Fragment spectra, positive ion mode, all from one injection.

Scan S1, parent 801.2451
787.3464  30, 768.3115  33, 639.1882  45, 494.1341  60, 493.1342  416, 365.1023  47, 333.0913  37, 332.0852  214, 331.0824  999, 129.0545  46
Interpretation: Likely formula C35H44O21 ([M+H]+, ion C35H45O21+). Class: Flavonoids. tR 4.1 min.
Assigned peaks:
129.0545: C6H9O3+
331.0824: C17H15O7+
365.1023: C21H17O6+
493.1342: C23H25O12+
Candidates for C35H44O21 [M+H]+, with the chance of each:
COc1ccc(-c2oc3cc(OC4OC(CO)C(O)C(O)C4O)cc(O)c3c(=O)c2OC2OC(COC3OC(C)C(O)C(O)C3O)C(O)C(O)C2O)cc1OC (in silico) (17%)
Tricin 7-rutinoside-4'-glucoside, COc1cc(-c2cc(=O)c3c(O)cc(OC4OC(COC5OC(C)C(O)C(O)C5O)C(O)C(O)C4O)cc3o2)cc(OC)c1OC1OC(CO)C(O)C(O)C1O (3%)
not listed (80%)

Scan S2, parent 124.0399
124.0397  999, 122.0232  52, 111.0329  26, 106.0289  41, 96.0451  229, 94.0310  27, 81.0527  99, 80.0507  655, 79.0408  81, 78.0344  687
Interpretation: Level 2: nicotinic acid | C6H5NO2 | [M+H]+ | O=C(O)c1cccnc1. Belongs to Organoheterocyclic compounds / Pyridines and derivatives. tR 0.3 min.
Assigned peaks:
78.0344: C5H4N+ (CH2O2 lost)
80.0507: C5H6N+ (CO2 lost)
96.0451: C5H6NO+ (CO lost)
106.0289: C6H4NO+ (H2O lost)
124.0397: C6H6NO2+ precursor

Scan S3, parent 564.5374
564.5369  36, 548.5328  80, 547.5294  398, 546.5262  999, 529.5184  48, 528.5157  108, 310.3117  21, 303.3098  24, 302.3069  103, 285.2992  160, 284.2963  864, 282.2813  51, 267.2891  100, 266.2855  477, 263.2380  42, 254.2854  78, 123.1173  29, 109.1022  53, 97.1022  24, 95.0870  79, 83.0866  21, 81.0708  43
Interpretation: Likely formula C36H69NO3 ([M+H]+, ion C36H70NO3+). Class: Sphingolipids. tR 11.2 min.
Assigned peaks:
81.0708: C6H9+
109.1022: C8H13+
254.2854: C17H36N+
263.2380: C18H31O+
266.2855: C18H36N+
282.2813: C18H36NO+
284.2963: C18H38NO+
302.3069: C18H40NO2+
528.5157: C36H66NO+ (2 H2O lost)
546.5262: C36H68NO2+ (H2O lost)
564.5369: C36H70NO3+ precursor

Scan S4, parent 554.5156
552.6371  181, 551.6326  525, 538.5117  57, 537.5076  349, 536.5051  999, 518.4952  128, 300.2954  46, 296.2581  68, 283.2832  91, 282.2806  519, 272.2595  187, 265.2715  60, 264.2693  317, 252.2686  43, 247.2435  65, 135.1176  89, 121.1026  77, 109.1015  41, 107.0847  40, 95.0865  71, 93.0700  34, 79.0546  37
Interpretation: Likely formula C34H67NO4 ([M+H]+, ion C34H68NO4+). Class: Sphingolipids. tR 10.1 min.
Assigned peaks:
95.0865: C7H11+
109.1015: C8H13+
121.1026: C9H13+
135.1176: C10H15+
247.2435: C18H31+
252.2686: C17H34N+
264.2693: C18H34N+
272.2595: C16H34NO2+
282.2806: C18H36NO+
518.4952: C34H64NO2+ (2 H2O lost)
536.5051: C34H66NO3+ (H2O lost)

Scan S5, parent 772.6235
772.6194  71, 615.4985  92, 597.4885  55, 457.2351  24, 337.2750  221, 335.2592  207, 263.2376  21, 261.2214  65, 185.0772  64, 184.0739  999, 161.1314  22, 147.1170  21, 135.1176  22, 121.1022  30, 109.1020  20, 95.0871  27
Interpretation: [M+H]+ of PC O-36:2, C44H86NO7P (rule-based lipid annotation). tR 9.9 min.
Assigned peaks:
184.0739: C5H15NO4P+
261.2214: C18H29O+
335.2592: C21H35O3+
337.2750: C21H37O3+
597.4885: C32H70O7P+
772.6194: C44H87NO7P+ precursor

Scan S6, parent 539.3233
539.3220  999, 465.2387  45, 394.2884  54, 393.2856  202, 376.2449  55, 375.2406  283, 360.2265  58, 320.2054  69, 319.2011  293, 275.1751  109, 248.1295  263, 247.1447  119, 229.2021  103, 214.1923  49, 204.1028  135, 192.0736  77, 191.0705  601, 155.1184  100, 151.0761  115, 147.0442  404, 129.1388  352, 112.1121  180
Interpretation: Likely formula C30H42N4O5 ([M+H]+, ion C30H43N4O5+). tR 3.7 min.
Assigned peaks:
112.1121: C7H14N+
129.1388: C7H17N2+
147.0442: C9H7O2+
151.0761: C9H11O2+
155.1184: C8H15N2O+
191.0705: C11H11O3+
204.1028: C12H14NO2+
214.1923: C11H24N3O+
247.1447: C14H19N2O2+
248.1295: C14H18NO3+
375.2406: C20H31N4O3+
465.2387: C27H33N2O5+ (C3H10N2 lost)
539.3220: C30H43N4O5+ precursor
Candidates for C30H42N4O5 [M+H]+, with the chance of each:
COc1ccc(C=CC(=O)N2CCCCNCCCNC(c3ccc(O)cc3)CC(=O)NCCC2)cc1OC (in silico) (13%)
not listed (87%)

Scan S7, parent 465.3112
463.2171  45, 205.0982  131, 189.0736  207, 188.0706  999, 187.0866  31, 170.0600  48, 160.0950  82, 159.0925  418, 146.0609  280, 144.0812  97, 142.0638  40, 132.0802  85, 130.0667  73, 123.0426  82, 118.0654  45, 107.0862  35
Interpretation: Likely formula C29H40N2O3 ([M+H]+, ion C29H41N2O3+). Class: Carboxylic acids and derivatives. tR 8.1 min.
Assigned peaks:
118.0654: C8H8N+
144.0812: C10H10N+
146.0609: C9H8NO+
159.0925: C10H11N2+
170.0600: C11H8NO+
188.0706: C11H10NO2+
205.0982: C11H13N2O2+

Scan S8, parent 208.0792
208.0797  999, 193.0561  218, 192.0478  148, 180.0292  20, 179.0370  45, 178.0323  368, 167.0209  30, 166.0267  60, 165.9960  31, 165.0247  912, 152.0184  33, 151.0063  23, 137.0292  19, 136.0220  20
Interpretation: Likely formula C11H13NOS ([M+H]+, ion C11H14NOS+). tR 5.8 min.
Assigned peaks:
165.0247: C8H7NOS+•
178.0323: C9H8NOS+ (C2H6 lost)
192.0478: C10H10NOS+ (CH4 lost)
193.0561: C10H11NOS+•
208.0797: C11H14NOS+ precursor

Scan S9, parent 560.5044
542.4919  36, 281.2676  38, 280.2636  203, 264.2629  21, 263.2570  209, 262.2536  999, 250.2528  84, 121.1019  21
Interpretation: Likely formula C36H65NO3 ([M+H]+, ion C36H66NO3+). Class: Sphingolipids. tR 10.6 min.
Assigned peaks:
250.2528: C17H32N+
262.2536: C18H32N+
280.2636: C18H34NO+

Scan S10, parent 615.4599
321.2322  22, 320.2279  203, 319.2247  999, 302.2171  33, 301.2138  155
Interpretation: The ion is C36H64NaO6+. Class: Fatty Acyls. tR 7.2 min.
Assigned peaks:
301.2138: C18H30NaO2+
319.2247: C18H32NaO3+

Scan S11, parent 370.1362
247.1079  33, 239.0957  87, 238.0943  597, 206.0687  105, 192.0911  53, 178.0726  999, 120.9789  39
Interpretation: Likely formula C14H19N5O7 ([M+H]+, ion C14H20N5O7+). Class: Purine nucleosides. tR 3.1 min.
Assigned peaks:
206.0687: C8H8N5O2+
238.0943: C9H12N5O3+
Candidates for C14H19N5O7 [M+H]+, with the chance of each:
N2-(1-Methoxycarbonylethyl)guanosine, COC(=O)C(C)Nc1nc2c(ncn2C2OC(CO)C(O)C2O)c(=O)[nH]1 (14%)
not listed (86%)

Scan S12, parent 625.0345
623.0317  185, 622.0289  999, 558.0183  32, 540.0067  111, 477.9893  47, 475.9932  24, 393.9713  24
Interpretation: Unknown. tR 1.6 min.

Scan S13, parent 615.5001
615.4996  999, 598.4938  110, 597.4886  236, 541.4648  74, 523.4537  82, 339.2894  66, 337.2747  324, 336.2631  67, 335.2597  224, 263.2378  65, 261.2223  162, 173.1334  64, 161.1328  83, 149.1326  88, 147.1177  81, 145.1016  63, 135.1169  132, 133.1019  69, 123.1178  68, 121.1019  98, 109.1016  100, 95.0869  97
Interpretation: The ion is C39H67O5+. Class: Glycerolipids. tR 10.5 min.
Assigned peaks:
95.0869: C7H11+
109.1016: C8H13+
121.1019: C9H13+
123.1178: C9H15+
133.1019: C10H13+
135.1169: C10H15+
145.1016: C11H13+
147.1177: C11H15+
149.1326: C11H17+
161.1328: C12H17+
173.1334: C13H17+
261.2223: C18H29O+
263.2378: C18H31O+
335.2597: C21H35O3+
337.2747: C21H37O3+
339.2894: C21H39O3+
523.4537: C36H59O2+ (C3H8O3 lost)
541.4648: C36H61O3+ (C3H6O2 lost)
597.4886: C39H65O4+ (H2O lost)
615.4996: C39H67O5+ precursor

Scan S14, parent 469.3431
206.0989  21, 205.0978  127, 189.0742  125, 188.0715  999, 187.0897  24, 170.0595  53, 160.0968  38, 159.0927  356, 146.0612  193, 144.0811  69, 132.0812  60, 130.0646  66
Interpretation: The ion is C29H45N2O3+. Class: Carboxylic acids and derivatives. tR 8.8 min.
Assigned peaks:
132.0812: C9H10N+
144.0811: C10H10N+
146.0612: C9H8NO+
159.0927: C10H11N2+
188.0715: C11H10NO2+
205.0978: C11H13N2O2+

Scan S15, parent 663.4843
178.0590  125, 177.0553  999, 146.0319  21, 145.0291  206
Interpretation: The ion is C39H67O8+. Class: Cinnamic acids and derivatives. tR 10.4 min.
Assigned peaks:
145.0291: C9H5O2+
177.0553: C10H9O3+

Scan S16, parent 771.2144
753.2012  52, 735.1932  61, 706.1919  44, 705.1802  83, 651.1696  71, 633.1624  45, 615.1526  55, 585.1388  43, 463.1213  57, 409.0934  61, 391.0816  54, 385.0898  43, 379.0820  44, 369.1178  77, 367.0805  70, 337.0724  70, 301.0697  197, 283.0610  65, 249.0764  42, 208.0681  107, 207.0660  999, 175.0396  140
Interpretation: The ion is C37H39O18+. tR 4.1 min.
Assigned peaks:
175.0396: C10H7O3+
207.0660: C11H11O4+
249.0764: C13H13O5+
283.0610: C16H11O5+
337.0724: C19H13O6+
379.0820: C21H15O7+
391.0816: C22H15O7+
409.0934: C22H17O8+
633.1624: C33H29O13+
735.1932: C37H35O16+ (2 H2O lost)

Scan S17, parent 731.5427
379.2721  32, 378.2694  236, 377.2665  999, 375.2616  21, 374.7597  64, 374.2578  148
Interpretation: The ion is C42H76NaO8+. tR 8.2 min.
Assigned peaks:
377.2665: C21H38NaO4+

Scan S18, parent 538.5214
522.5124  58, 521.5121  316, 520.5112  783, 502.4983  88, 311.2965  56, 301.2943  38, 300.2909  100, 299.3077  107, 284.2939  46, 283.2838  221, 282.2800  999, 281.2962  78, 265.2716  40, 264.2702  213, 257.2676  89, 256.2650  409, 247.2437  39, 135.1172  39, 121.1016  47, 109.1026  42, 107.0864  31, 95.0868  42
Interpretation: Lipid Cer 34:1;O2 (C34H67NO3, [M+H]+); chains and positions are not fixed. tR 11.2 min.
Assigned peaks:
95.0868: C7H11+
109.1026: C8H13+
121.1016: C9H13+
256.2650: C16H34NO+
264.2702: C18H34N+
282.2800: C18H36NO+
300.2909: C18H38NO2+
311.2965: C20H39O2+
502.4983: C34H64NO+ (2 H2O lost)
520.5112: C34H66NO2+ (H2O lost)

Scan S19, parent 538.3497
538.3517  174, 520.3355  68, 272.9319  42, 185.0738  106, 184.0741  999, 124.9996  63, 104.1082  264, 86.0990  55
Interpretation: Lipid LPC 18:1;O (C26H52NO8P, [M+H]+); chains and positions are not fixed. tR 6.0 min.
Assigned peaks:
104.1082: C5H14NO+
124.9996: C2H6O4P+
184.0741: C5H15NO4P+
538.3517: C26H53NO8P+ precursor

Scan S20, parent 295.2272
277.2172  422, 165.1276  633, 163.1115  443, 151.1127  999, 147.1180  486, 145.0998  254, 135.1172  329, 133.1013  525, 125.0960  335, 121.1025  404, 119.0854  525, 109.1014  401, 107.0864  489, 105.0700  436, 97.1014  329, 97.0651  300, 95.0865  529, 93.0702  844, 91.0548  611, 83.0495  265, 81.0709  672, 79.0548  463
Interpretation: The ion is C18H31O3+. tR 5.3 min.
Assigned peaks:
79.0548: C6H7+
81.0709: C6H9+
83.0495: C5H7O+
91.0548: C7H7+
93.0702: C7H9+
95.0865: C7H11+
97.0651: C6H9O+
97.1014: C7H13+
105.0700: C8H9+
107.0864: C8H11+
109.1014: C8H13+
119.0854: C9H11+
121.1025: C9H13+
125.0960: C8H13O+
133.1013: C10H13+
135.1172: C10H15+
147.1180: C11H15+
151.1127: C10H15O+
163.1115: C11H15O+
165.1276: C11H17O+
277.2172: C18H29O2+ (H2O lost)

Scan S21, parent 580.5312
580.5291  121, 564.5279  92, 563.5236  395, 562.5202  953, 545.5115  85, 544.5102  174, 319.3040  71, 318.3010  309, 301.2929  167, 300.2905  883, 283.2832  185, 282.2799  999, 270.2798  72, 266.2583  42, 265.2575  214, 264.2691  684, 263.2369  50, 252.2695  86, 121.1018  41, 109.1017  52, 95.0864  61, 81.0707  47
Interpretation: Likely formula C36H69NO4 ([M+H]+, ion C36H70NO4+). tR 10.6 min.
Assigned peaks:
81.0707: C6H9+
95.0864: C7H11+
109.1017: C8H13+
121.1018: C9H13+
252.2695: C17H34N+
263.2369: C18H31O+
264.2691: C18H34N+
270.2798: C17H36NO+
282.2799: C18H36NO+
300.2905: C18H38NO2+
318.3010: C18H40NO3+
544.5102: C36H66NO2+ (2 H2O lost)
562.5202: C36H68NO3+ (H2O lost)
580.5291: C36H70NO4+ precursor

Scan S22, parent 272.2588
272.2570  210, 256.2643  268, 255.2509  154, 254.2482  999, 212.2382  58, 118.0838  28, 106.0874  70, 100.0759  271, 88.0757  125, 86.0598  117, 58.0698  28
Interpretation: Likely formula C16H33NO2 ([M+H]+, ion C16H34NO2+). tR 6.0 min.
Assigned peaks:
86.0598: C4H8NO+
88.0757: C4H10NO+
100.0759: C5H10NO+
106.0874: C4H12NO2+
212.2382: C14H30N+ (C2H4O2 lost)
254.2482: C16H32NO+ (H2O lost)
272.2570: C16H34NO2+ precursor
Candidates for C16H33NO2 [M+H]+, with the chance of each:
CCCCCCCCCCCCN1CCOC(O)C1 (in silico) (11%)
not listed (89%)

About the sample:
Source given for the study: food metagenome
Instrument: maXis
Study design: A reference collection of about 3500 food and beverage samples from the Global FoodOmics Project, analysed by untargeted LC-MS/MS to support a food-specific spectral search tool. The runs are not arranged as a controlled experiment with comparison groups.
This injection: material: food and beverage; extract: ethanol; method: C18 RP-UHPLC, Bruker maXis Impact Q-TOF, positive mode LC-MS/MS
Study: Global Foodomics dataset 3500
Keywords: food
Accession: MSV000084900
